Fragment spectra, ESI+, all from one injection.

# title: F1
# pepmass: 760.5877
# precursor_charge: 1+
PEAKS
124.9991 / 18 (C2H6O4P+)
125.1298 / 13
135.0012 / 11
167.9994 / 11
172.1128 / 11 (C12H14N+)
184.0737 / 100
288.8871 / 10
339.1986 / 12
455.3604 / 11 (C27H52O3P+)
480.2422 / 11
521.6904 / 13
553.2596 / 15
746.7446 / 11
760.5842 / 26 (C42H83NO8P+ precursor)
phosphatidylcholine; PC 34:1; C42H82NO8P; [M+H]+. Sum composition; the individual chains are not resolved. Elutes at 727 s.

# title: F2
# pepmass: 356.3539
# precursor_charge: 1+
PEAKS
128.1059 / 8 (C7H14NO+)
158.9267 / 11
173.0645 / 9
190.0559 / 12
192.8841 / 10
217.0111 / 8
239.8767 / 8
269.1472 / 9
295.2951 / 12
310.3089 / 15 (C20H40NO+ loss of C2H6O)
316.2382 / 8
338.3392 / 100 (C22H44NO+ loss of H2O)
339.3473 / 20
356.3531 / 52 (C22H46NO2+ precursor)
Ion formula C22H46NO2+; adduct and structure open. Confidence 0.93. Elutes at 620 s.

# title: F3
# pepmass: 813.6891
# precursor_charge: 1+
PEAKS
184.0734 / 100
306.9464 / 12
321.1693 / 12
329.2804 / 12
519.0615 / 11
538.4365 / 12 (C32H61NO3P+)
592.7365 / 11
635.8553 / 13
656.1026 / 11
755.6187 / 13
790.7452 / 13
811.5439 / 13
811.6657 / 12
813.6818 / 21 (C47H94N2O6P+ precursor)
sphingomyelin; SM 42:2;O2; C47H93N2O6P; [M+H]+. Elutes at 660 s.

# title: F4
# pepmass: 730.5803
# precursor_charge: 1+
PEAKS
150.1277 / 12 (C10H16N+)
184.0731 / 100
280.9358 / 12
371.1955 / 15
410.9077 / 13
433.2586 / 13
448.3209 / 12
533.0423 / 12
589.5517 / 30 (C39H73O3+)
590.5450 / 41
634.8218 / 16
655.3839 / 12
661.9420 / 16
682.1605 / 12
Precursor ion composition C41H81NO7P+; no structure assigned. Elutes at 647 s.

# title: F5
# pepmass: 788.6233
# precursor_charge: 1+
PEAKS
116.0508 / 10 (C8H6N+)
184.0737 / 100
185.0729 / 15
186.0821 / 12
200.9557 / 11
321.2050 / 11 (C19H29O4+)
399.2841 / 10
459.2246 / 11
460.3255 / 11
462.3731 / 11
745.9778 / 12
785.5814 / 11
786.6035 / 14
786.6216 / 22
Level 3: PC 36:1 | C44H86NO8P | [M+H]+. Elutes at 725 s.

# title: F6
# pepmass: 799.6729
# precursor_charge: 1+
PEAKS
166.0677 / 11
184.0725 / 100 (C5H15NO4P+)
188.0883 / 7
252.0450 / 8
350.3007 / 7 (C22H40NO2+)
358.9443 / 8
387.3098 / 7
440.1236 / 9
441.1251 / 10
471.2793 / 10
581.8224 / 7
663.7407 / 7
797.5009 / 8
799.6690 / 20 (C46H92N2O6P+ precursor)
sphingomyelin; SM 41:2;O2; C46H91N2O6P; [M+H]+. Elutes at 728 s.

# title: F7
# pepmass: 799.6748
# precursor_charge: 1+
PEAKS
150.1255 / 6 (C10H16N+)
184.0724 / 100 (C5H15NO4P+)
186.0754 / 12
217.0934 / 5 (C5H18N2O5P+)
258.0043 / 5
293.1720 / 6
320.8595 / 5
604.9564 / 7
648.1144 / 5
725.5550 / 6
796.5716 / 10
797.0603 / 6
797.6504 / 7
799.6669 / 17 (C46H92N2O6P+ precursor)
sphingomyelin; SM 41:2;O2; C46H91N2O6P; [M+H]+. Only the total of carbons and double bonds is known. Elutes at 768 s.

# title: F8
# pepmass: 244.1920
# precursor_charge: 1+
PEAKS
97.0685 / 3
123.1219 / 3
124.1121 / 3
163.1479 / 14 (C12H19+ loss of CH7NO3)
173.1314 / 5 (C13H17+ loss of H9NO3)
180.1751 / 21 (C12H22N+ loss of CH2O2 + H2O)
181.1609 / 5
198.1847 / 7 (C12H24NO+ loss of CH2O2)
208.1696 / 29 (C13H22NO+ loss of 2 H2O)
209.1643 / 5
210.1471 / 3
215.0890 / 3
226.1804 / 100 (C13H24NO2+ loss of H2O)
227.1817 / 10
Ion C13H26NO3+, likely [M+H]+ of C13H25NO3; structure open. Confidence 0.92. Elutes at 364 s.
Chance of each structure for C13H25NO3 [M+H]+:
13-amino-13-oxotridecanoic acid, NC(=O)CCCCCCCCCCCC(=O)O (in silico): 0.08
N-Undecanoylglycine, CCCCCCCCCCC(=O)NCC(=O)O: 0.05
NCCCC(=O)CCCCCCCCC(=O)O (in silico): 0.04
not listed: 0.83

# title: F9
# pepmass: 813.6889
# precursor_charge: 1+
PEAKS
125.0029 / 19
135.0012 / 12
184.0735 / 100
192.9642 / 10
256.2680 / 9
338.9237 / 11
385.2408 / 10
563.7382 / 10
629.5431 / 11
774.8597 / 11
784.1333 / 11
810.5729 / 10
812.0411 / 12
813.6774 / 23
sphingomyelin; SM 42:2;O2; C47H93N2O6P; [M+H]+. Only the total of carbons and double bonds is known. Elutes at 625 s.

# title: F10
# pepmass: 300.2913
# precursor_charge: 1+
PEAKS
100.0773 / 15 (C5H10NO+)
101.0797 / 5
142.0771 / 4
163.0602 / 4
199.1165 / 4
201.9884 / 4
211.9339 / 4
213.9843 / 5
252.0103 / 5
282.2780 / 86 (C18H36NO+ loss of H2O)
283.2804 / 26
284.2849 / 6
298.1471 / 5
300.2888 / 100 (C18H38NO2+ precursor)
Ion C18H38NO2+, likely [M+H]+ of C18H37NO2; structure open. Confidence 0.96. Elutes at 497 s.

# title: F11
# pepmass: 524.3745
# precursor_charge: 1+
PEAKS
95.0904 / 8
104.1075 / 9 (C5H14NO+)
124.9985 / 11 (C2H6O4P+)
129.0671 / 8
166.0614 / 7 (C5H13NO3P+)
184.0725 / 76 (C5H15NO4P+)
243.1237 / 8
275.1615 / 6 (C17H23O3+)
426.2243 / 7
459.8257 / 7
506.3584 / 9 (C26H53NO6P+ loss of H2O)
516.9413 / 7
522.5895 / 7
524.3679 / 100 (C26H55NO7P+ precursor)
[M+H]+ of LPC 18:0, C26H54NO7P (rule-based lipid annotation). Elutes at 609 s.

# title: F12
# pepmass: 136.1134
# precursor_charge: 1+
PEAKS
95.0866 / 19 (C7H11+ loss of C2H3N)
106.0618 / 11
120.0793 / 14 (C8H10N+ loss of CH4)
121.0891 / 19
122.0940 / 6
134.0929 / 17
136.1121 / 100 (C9H14N+ precursor)
Ion formula C9H14N+; adduct and structure open. Confidence 1.00. Elutes at 562 s.

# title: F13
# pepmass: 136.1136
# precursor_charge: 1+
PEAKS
92.0509 / 11 (C6H6N+ loss of C3H8)
103.0562 / 9
112.9883 / 14
120.0793 / 9 (C8H10N+ loss of CH4)
120.1294 / 13
121.0873 / 55
122.0919 / 11
134.1008 / 12
136.1125 / 100 (C9H14N+ precursor)
Ion formula C9H14N+; adduct and structure open. Confidence 0.93. Elutes at 593 s.

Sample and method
Source given for the study: mixed oral bacterial isolates
MS platform: maXis
Material: biofilm extract
Study: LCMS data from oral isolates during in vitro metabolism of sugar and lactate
